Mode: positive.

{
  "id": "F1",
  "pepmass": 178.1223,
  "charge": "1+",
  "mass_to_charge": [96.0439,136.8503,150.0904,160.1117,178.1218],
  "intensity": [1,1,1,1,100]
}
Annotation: Likely formula C11H15NO ([M+H]+, ion C11H16NO+). Estimated probability 0.90. It comes off at 0.6 min.
Possible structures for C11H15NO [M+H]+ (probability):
0.07 7-Ethyl-2,3,6,7-tetrahydrocyclopent[b]azepin-8(1H)-one, CCC1CC2=C(NCCC=C2)C1=O
0.05 4-cyclohexyl-1H-pyridin-2-one, O=c1cc(C2CCCCC2)cc[nH]1
0.03 3-[(E)-2-cyclobutylethenyl]iminopent-4-en-2-one, C=CC(=NC=CC1CCC1)C(C)=O
0.85 other
Peak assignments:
m/z 178.1218 precursor
m/z 160.1117 C11H14N+ (loss of H2O)
m/z 150.0904 C9H12NO+ (loss of C2H4)
m/z 96.0439 C5H6NO+ (loss of C6H10)

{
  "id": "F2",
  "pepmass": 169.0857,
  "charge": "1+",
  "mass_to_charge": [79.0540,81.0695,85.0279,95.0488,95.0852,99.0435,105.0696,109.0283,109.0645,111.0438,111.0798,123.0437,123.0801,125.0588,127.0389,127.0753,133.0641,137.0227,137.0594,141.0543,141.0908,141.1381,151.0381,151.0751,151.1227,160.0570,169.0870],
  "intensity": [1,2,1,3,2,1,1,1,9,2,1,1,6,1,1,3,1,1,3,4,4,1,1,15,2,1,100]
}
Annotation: Not annotated. It comes off at 2.4 min.

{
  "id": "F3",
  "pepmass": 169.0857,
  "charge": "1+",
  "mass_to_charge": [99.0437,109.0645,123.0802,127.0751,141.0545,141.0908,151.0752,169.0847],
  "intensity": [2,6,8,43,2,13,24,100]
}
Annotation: Level 3: related to the [M+H]+ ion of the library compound, O=C1CCc2ccc(O)cc2O1, with +H4 (+4.0313 Da). Ion C9H13O3+, neutral C9H12O3. Treat the relationship as a lead only. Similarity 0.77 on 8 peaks. It comes off at 2.6 min.
Peak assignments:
m/z 169.0847 precursor
m/z 151.0752 C9H11O2+ (loss of H2O)
m/z 141.0908 C8H13O2+ (loss of CO)
m/z 127.0751 C7H11O2+ (loss of C2H2O)
m/z 123.0802 C8H11O+ (loss of CH2O2)

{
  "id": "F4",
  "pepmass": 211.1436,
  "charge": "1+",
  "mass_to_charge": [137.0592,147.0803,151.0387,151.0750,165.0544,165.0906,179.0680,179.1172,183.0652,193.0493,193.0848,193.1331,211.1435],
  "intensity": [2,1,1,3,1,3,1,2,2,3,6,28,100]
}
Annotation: Composition C11H19N2O2+; not identified further. Estimated probability 0.99. It comes off at 2.7 min.
Peak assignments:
m/z 211.1435 precursor
m/z 193.1331 C11H17N2O+ (loss of H2O)
m/z 179.1172 C10H15N2O+ (loss of CH4O)
m/z 165.0906 C10H13O2+ (loss of CH6N2)
m/z 151.0750 C9H11O2+ (loss of C2H8N2)
m/z 147.0803 C10H11O+ (loss of CH8N2O)
m/z 137.0592 C8H9O2+ (loss of C3H10N2)

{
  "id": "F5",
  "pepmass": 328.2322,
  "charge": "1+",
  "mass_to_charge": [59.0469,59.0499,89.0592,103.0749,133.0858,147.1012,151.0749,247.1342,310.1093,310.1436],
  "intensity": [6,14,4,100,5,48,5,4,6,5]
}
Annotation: Likely formula C14H30O7 ([M+NH4]+, ion C14H34NO7+). Estimated probability 0.94. It comes off at 4.1 min.
Possible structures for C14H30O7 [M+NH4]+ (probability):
0.32 COCCOCCOCCOCCOCCOCCOC
0.06 COCCOCCOCCOCCCOCCOCCO
0.05 OCCOCCOCCCOCCCOCCOCCO
0.57 other
Peak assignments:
m/z 151.0749 C9H11O2+ (loss of C5H23NO5)
m/z 147.1012 C7H15O3+ (loss of C7H19NO4)
m/z 133.0858 C6H13O3+ (loss of C8H21NO4)
m/z 103.0749 C5H11O2+
m/z 89.0592 C4H9O2+
m/z 59.0499 C3H7O+

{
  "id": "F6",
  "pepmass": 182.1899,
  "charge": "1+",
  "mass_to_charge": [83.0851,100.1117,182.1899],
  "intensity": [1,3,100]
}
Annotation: Composition C12H24N+; not identified further. Estimated probability 1.00. It comes off at 4.4 min.
Peak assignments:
m/z 182.1899 precursor
m/z 100.1117 C6H14N+ (loss of C6H10)
m/z 83.0851 C6H11+ (loss of C6H13N)

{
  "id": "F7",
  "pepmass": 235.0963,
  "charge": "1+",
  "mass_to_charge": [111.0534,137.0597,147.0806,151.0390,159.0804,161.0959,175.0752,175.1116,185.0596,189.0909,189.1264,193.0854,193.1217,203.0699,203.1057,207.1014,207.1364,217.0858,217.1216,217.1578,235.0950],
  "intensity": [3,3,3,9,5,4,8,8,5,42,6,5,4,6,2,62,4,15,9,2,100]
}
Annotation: Composition C13H15O4+; not identified further. Estimated probability 1.00. It comes off at 5.5 min.
Peak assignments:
m/z 235.0950 precursor
m/z 217.0858 C13H13O3+ (loss of H2O)
m/z 207.1014 C12H15O3+ (loss of CO)
m/z 203.0699 C12H11O3+ (loss of CH4O)
m/z 193.0854 C11H13O3+ (loss of C2H2O)
m/z 189.0909 C12H13O2+ (loss of CH2O2)
m/z 185.0596 C12H9O2+ (loss of CH6O2)
m/z 175.0752 C11H11O2+ (loss of C2H4O2)
m/z 161.0959 C11H13O+ (loss of C2H2O3)
m/z 159.0804 C11H11O+ (loss of C2H4O3)
m/z 151.0390 C8H7O3+ (loss of C5H8O)
m/z 147.0806 C10H11O+ (loss of C3H4O3)
m/z 137.0597 C8H9O2+ (loss of C5H6O2)

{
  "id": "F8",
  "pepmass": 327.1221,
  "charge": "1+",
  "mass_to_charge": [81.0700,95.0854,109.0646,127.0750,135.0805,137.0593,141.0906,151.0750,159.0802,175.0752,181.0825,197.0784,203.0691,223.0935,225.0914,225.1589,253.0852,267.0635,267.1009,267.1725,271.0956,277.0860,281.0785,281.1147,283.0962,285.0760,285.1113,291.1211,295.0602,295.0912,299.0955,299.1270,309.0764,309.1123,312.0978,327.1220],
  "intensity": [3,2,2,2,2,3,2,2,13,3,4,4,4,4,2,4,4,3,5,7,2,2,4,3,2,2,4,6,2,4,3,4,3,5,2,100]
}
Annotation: Composition C19H19O5+; not identified further. Estimated probability 0.96. It comes off at 5.6 min.
Peak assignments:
m/z 327.1220 precursor
m/z 312.0978 C18H16O5+•
m/z 299.1270 C18H19O4+ (loss of CO)
m/z 285.1113 C17H17O4+ (loss of C2H2O)
m/z 283.0962 C17H15O4+ (loss of C2H4O)
m/z 277.0860 C18H13O3+ (loss of CH6O2)
m/z 271.0956 C16H15O4+ (loss of C3H4O)
m/z 267.1009 C17H15O3+ (loss of C2H4O2)
m/z 267.0635 C16H11O4+ (loss of C3H8O)
m/z 253.0852 C16H13O3+ (loss of C3H6O2)
m/z 203.0691 C12H11O3+ (loss of C7H8O2)
m/z 175.0752 C11H11O2+ (loss of C8H8O3)
m/z 159.0802 C11H11O+ (loss of C8H8O4)
m/z 151.0750 C9H11O2+ (loss of C10H8O3)
m/z 141.0906 C8H13O2+ (loss of C11H6O3)
m/z 137.0593 C8H9O2+ (loss of C11H10O3)
m/z 135.0805 C9H11O+ (loss of C10H8O4)
m/z 127.0750 C7H11O2+
m/z 109.0646 C7H9O+
m/z 95.0854 C7H11+
m/z 81.0700 C6H9+

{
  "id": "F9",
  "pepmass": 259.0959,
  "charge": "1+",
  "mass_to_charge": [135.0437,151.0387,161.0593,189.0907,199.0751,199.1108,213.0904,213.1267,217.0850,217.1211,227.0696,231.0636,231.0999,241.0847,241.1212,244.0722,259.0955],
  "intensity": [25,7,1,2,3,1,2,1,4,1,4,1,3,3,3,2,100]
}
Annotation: Composition C15H15O4+; not identified further. Estimated probability 1.00. It comes off at 5.8 min.
Peak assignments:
m/z 259.0955 precursor
m/z 241.0847 C15H13O3+ (loss of H2O)
m/z 231.0636 C13H11O4+ (loss of C2H4)
m/z 227.0696 C14H11O3+ (loss of CH4O)
m/z 217.0850 C13H13O3+ (loss of C2H2O)
m/z 213.0904 C14H13O2+ (loss of CH2O2)
m/z 199.0751 C13H11O2+ (loss of C2H4O2)
m/z 189.0907 C12H13O2+ (loss of C3H2O2)
m/z 161.0593 C10H9O2+ (loss of C5H6O2)
m/z 151.0387 C8H7O3+ (loss of C7H8O)
m/z 135.0437 C8H7O2+ (loss of C7H8O2)

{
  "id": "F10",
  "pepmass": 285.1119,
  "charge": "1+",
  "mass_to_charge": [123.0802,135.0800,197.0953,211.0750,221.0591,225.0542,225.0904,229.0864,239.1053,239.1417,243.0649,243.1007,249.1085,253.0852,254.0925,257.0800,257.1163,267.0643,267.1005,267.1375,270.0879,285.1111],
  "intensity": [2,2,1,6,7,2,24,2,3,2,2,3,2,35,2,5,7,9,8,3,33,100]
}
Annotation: Likely formula C17H16O4 ([M+H]+, ion C17H17O4+). Estimated probability 0.72. It comes off at 6.3 min.
Peak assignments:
m/z 285.1111 precursor
m/z 270.0879 C16H14O4+•
m/z 267.1005 C17H15O3+ (loss of H2O)
m/z 257.1163 C16H17O3+ (loss of CO)
m/z 257.0800 C15H13O4+ (loss of C2H4)
m/z 253.0852 C16H13O3+ (loss of CH4O)
m/z 243.1007 C15H15O3+ (loss of C2H2O)
m/z 243.0649 C14H11O4+ (loss of C3H6)
m/z 239.1053 C16H15O2+ (loss of CH2O2)
m/z 225.0904 C15H13O2+ (loss of C2H4O2)
m/z 225.0542 C14H9O3+ (loss of C3H8O)
m/z 221.0591 C15H9O2+ (loss of C2H8O2)
m/z 211.0750 C14H11O2+ (loss of C3H6O2)
m/z 197.0953 C14H13O+ (loss of C3H4O3)
m/z 135.0800 C9H11O+ (loss of C8H6O3)
m/z 123.0802 C8H11O+ (loss of C9H6O3)

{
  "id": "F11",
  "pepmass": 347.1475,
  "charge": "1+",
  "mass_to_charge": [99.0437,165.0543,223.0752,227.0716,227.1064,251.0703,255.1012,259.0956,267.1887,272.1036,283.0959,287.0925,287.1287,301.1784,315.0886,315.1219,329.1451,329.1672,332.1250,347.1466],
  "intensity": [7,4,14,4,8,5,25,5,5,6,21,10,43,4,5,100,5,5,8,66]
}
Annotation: Likely formula C19H22O6 ([M+H]+, ion C19H23O6+). Estimated probability 0.97. It comes off at 6.4 min.
Peak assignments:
m/z 347.1466 precursor
m/z 315.1219 C18H19O5+ (loss of CH4O)
m/z 283.0959 C17H15O4+ (loss of C2H8O2)
m/z 259.0956 C15H15O4+ (loss of C4H8O2)
m/z 255.1012 C16H15O3+ (loss of C3H8O3)
m/z 251.0703 C16H11O3+ (loss of C3H12O3)
m/z 227.1064 C15H15O2+ (loss of C4H8O4)
m/z 165.0543 C9H9O3+ (loss of C10H14O3)
m/z 99.0437 C5H7O2+

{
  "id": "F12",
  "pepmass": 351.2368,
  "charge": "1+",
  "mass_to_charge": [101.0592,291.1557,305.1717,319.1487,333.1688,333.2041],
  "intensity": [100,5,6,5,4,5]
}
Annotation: Composition C17H35O7+; not identified further. This ion alone may not settle the call. Estimated probability 0.93. It comes off at 6.5 min.
Peak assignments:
m/z 101.0592 C5H9O2+

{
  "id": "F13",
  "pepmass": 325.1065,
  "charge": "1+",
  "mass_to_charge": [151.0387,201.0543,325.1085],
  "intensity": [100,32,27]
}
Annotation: Composition C19H17O5+; not identified further. Estimated probability 1.00. It comes off at 6.7 min.
Peak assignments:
m/z 325.1085 precursor
m/z 201.0543 C12H9O3+ (loss of C7H8O2)
m/z 151.0387 C8H7O3+ (loss of C11H10O2)

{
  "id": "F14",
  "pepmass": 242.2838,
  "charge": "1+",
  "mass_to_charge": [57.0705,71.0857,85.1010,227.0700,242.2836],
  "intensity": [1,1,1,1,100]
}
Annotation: Composition C16H36N+; not identified further. Estimated probability 1.00. It comes off at 8.5 min.
Peak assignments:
m/z 242.2836 precursor
m/z 85.1010 C6H13+ (loss of C10H23N)
m/z 71.0857 C5H11+ (loss of C11H25N)
m/z 57.0705 C4H9+ (loss of C12H27N)

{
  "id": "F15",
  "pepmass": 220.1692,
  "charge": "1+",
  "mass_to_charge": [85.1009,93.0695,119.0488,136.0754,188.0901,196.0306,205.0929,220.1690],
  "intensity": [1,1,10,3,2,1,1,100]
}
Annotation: Likely formula C14H21NO ([M+H]+, ion C14H22NO+). Estimated probability 0.95. It comes off at 8.6 min.
Peak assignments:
m/z 220.1690 precursor
m/z 136.0754 C8H10NO+ (loss of C6H12)
m/z 119.0488 C8H7O+ (loss of C6H15N)
m/z 93.0695 C7H9+ (loss of C7H13NO)
m/z 85.1009 C6H13+ (loss of C8H9NO)

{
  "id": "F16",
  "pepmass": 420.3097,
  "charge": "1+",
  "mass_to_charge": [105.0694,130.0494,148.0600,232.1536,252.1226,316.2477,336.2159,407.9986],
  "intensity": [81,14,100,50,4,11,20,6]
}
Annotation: Likely formula C25H41NO4 ([M+H]+, ion C25H42NO4+). Estimated probability 0.77. It comes off at 8.7 min.
Peak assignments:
m/z 336.2159 C19H30NO4+ (loss of C6H12)
m/z 316.2477 C17H34NO4+ (loss of C8H8)
m/z 252.1226 C13H18NO4+ (loss of C12H24)
m/z 232.1536 C11H22NO4+ (loss of C14H20)
m/z 148.0600 C5H10NO4+
m/z 130.0494 C5H8NO3+
m/z 105.0694 C8H9+

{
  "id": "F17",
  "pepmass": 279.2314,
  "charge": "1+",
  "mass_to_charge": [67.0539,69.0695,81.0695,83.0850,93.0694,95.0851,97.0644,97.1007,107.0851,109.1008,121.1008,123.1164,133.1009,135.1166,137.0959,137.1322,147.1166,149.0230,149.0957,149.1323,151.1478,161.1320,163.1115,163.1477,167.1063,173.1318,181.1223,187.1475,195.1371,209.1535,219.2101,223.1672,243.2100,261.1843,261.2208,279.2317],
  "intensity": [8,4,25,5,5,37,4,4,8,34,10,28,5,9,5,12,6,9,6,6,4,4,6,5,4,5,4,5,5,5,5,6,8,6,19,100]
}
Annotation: FA 18:3, C18H30O2, [M+H]+ (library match). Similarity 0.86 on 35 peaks. It comes off at 9.7 min.
Peak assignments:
m/z 279.2317 precursor
m/z 261.2208 C18H29O+ (loss of H2O)
m/z 243.2100 C18H27+ (loss of 2 H2O)
m/z 209.1535 C13H21O2+ (loss of C5H10)
m/z 195.1371 C12H19O2+ (loss of C6H12)
m/z 181.1223 C11H17O2+ (loss of C7H14)
m/z 167.1063 C10H15O2+ (loss of C8H16)
m/z 163.1477 C12H19+ (loss of C6H12O2)
m/z 163.1115 C11H15O+ (loss of C7H16O)
m/z 161.1320 C12H17+ (loss of C6H14O2)
m/z 151.1478 C11H19+ (loss of C7H12O2)
m/z 149.1323 C11H17+ (loss of C7H14O2)
m/z 149.0957 C10H13O+ (loss of C8H18O)
m/z 147.1166 C11H15+ (loss of C7H16O2)
m/z 137.1322 C10H17+ (loss of C8H14O2)
m/z 137.0959 C9H13O+ (loss of C9H18O)
m/z 135.1166 C10H15+ (loss of C8H16O2)
m/z 133.1009 C10H13+ (loss of C8H18O2)
m/z 123.1164 C9H15+ (loss of C9H16O2)
m/z 121.1008 C9H13+ (loss of C9H18O2)
m/z 109.1008 C8H13+ (loss of C10H18O2)
m/z 107.0851 C8H11+ (loss of C10H20O2)
m/z 97.1007 C7H13+ (loss of C11H18O2)
m/z 97.0644 C6H9O+ (loss of C12H22O)
m/z 95.0851 C7H11+ (loss of C11H20O2)
m/z 93.0694 C7H9+ (loss of C11H22O2)
m/z 83.0850 C6H11+ (loss of C12H20O2)
m/z 81.0695 C6H9+ (loss of C12H22O2)
m/z 69.0695 C5H9+
m/z 67.0539 C5H7+

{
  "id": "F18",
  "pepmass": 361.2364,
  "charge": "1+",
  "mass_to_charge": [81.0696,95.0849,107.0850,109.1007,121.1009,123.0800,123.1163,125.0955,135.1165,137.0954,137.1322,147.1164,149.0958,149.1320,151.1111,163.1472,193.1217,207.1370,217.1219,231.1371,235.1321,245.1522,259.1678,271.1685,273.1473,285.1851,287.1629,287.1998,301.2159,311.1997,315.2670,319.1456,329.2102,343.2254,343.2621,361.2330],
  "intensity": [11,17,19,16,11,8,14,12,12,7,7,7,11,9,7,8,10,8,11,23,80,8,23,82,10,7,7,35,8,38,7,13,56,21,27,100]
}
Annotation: Composition C22H33O4+; not identified further. Estimated probability 1.00. It comes off at 10.1 min.
Peak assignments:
m/z 361.2330 precursor
m/z 343.2254 C22H31O3+ (loss of H2O)
m/z 329.2102 C21H29O3+ (loss of CH4O)
m/z 311.1997 C21H27O2+ (loss of CH6O2)
m/z 301.2159 C20H29O2+ (loss of C2H4O2)
m/z 287.1998 C19H27O2+ (loss of C3H6O2)
m/z 287.1629 C18H23O3+ (loss of C4H10O)
m/z 273.1473 C17H21O3+ (loss of C5H12O)
m/z 271.1685 C18H23O2+ (loss of C4H10O2)
m/z 259.1678 C17H23O2+ (loss of C5H10O2)
m/z 245.1522 C16H21O2+ (loss of C6H12O2)
m/z 235.1321 C14H19O3+ (loss of C8H14O)
m/z 231.1371 C15H19O2+ (loss of C7H14O2)
m/z 217.1219 C14H17O2+ (loss of C8H16O2)
m/z 207.1370 C13H19O2+ (loss of C9H14O2)
m/z 193.1217 C12H17O2+ (loss of C10H16O2)
m/z 163.1472 C12H19+ (loss of C10H14O4)
m/z 151.1111 C10H15O+
m/z 149.1320 C11H17+
m/z 149.0958 C10H13O+
m/z 147.1164 C11H15+
m/z 137.1322 C10H17+
m/z 137.0954 C9H13O+
m/z 135.1165 C10H15+
m/z 125.0955 C8H13O+
m/z 123.1163 C9H15+
m/z 123.0800 C8H11O+
m/z 121.1009 C9H13+
m/z 109.1007 C8H13+
m/z 107.0850 C8H11+
m/z 95.0849 C7H11+
m/z 81.0696 C6H9+

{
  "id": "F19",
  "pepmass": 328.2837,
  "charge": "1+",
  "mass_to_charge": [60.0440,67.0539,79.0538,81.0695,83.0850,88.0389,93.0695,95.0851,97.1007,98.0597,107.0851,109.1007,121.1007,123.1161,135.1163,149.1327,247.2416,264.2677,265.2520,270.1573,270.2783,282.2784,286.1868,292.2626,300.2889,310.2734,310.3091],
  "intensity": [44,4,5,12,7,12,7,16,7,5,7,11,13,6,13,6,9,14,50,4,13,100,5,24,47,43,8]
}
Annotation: Composition C19H38NO3+; not identified further. Estimated probability 1.00. It comes off at 10.3 min.
Peak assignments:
m/z 310.2734 C19H36NO2+ (loss of H2O)
m/z 300.2889 C18H38NO2+ (loss of CO)
m/z 292.2626 C19H34NO+ (loss of 2 H2O)
m/z 282.2784 C18H36NO+ (loss of CH2O2)
m/z 270.2783 C17H36NO+ (loss of C2H2O2)
m/z 265.2520 C18H33O+ (loss of CH5NO2)
m/z 264.2677 C18H34N+ (loss of CH2O2 + H2O)
m/z 247.2416 C18H31+ (loss of CH7NO3)
m/z 149.1327 C11H17+ (loss of C8H21NO3)
m/z 135.1163 C10H15+ (loss of C9H23NO3)
m/z 123.1161 C9H15+
m/z 121.1007 C9H13+
m/z 109.1007 C8H13+
m/z 107.0851 C8H11+
m/z 98.0597 C5H8NO+
m/z 97.1007 C7H13+
m/z 95.0851 C7H11+
m/z 93.0695 C7H9+
m/z 88.0389 C3H6NO2+
m/z 83.0850 C6H11+
m/z 81.0695 C6H9+
m/z 79.0538 C6H7+
m/z 67.0539 C5H7+
m/z 60.0440 C2H6NO+

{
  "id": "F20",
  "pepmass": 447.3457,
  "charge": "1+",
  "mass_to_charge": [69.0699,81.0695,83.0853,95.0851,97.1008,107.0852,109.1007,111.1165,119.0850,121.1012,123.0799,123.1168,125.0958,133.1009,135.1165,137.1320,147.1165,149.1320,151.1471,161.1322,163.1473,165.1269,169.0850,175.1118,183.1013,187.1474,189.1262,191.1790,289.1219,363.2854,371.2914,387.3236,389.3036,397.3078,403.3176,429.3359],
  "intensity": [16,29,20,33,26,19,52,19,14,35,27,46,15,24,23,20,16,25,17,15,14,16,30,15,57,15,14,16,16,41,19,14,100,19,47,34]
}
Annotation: Composition C28H47O4+; not identified further. Estimated probability 0.99. It comes off at 10.7 min.
Peak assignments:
m/z 429.3359 C28H45O3+ (loss of H2O)
m/z 397.3078 C27H41O2+ (loss of CH6O2)
m/z 389.3036 C25H41O3+ (loss of C3H6O)
m/z 387.3236 C26H43O2+ (loss of C2H4O2)
m/z 191.1790 C14H23+
m/z 189.1262 C13H17O+
m/z 187.1474 C14H19+
m/z 183.1013 C10H15O3+
m/z 175.1118 C12H15O+
m/z 169.0850 C9H13O3+
m/z 165.1269 C11H17O+
m/z 163.1473 C12H19+
m/z 161.1322 C12H17+
m/z 151.1471 C11H19+
m/z 149.1320 C11H17+
m/z 147.1165 C11H15+
m/z 137.1320 C10H17+
m/z 135.1165 C10H15+
m/z 133.1009 C10H13+
m/z 125.0958 C8H13O+
m/z 123.1168 C9H15+
m/z 123.0799 C8H11O+
m/z 121.1012 C9H13+
m/z 119.0850 C9H11+
m/z 111.1165 C8H15+
m/z 109.1007 C8H13+
m/z 107.0852 C8H11+
m/z 97.1008 C7H13+
m/z 95.0851 C7H11+
m/z 83.0853 C6H11+
m/z 81.0695 C6H9+
m/z 69.0699 C5H9+

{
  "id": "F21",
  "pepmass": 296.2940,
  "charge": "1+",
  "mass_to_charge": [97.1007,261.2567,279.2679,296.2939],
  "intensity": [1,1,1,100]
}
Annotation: Composition C19H38NO+; not identified further. Estimated probability 0.98. It comes off at 10.8 min.
Peak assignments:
m/z 296.2939 precursor
m/z 279.2679 C19H35O+ (loss of NH3)
m/z 261.2567 C19H33+ (loss of H2O + NH3)
m/z 97.1007 C7H13+ (loss of C12H25NO)

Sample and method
Source given for the study: environmental samples
Mass spectrometer: LTQ Orbitrap Elite
Material: sea spray aerosol on filter
Project: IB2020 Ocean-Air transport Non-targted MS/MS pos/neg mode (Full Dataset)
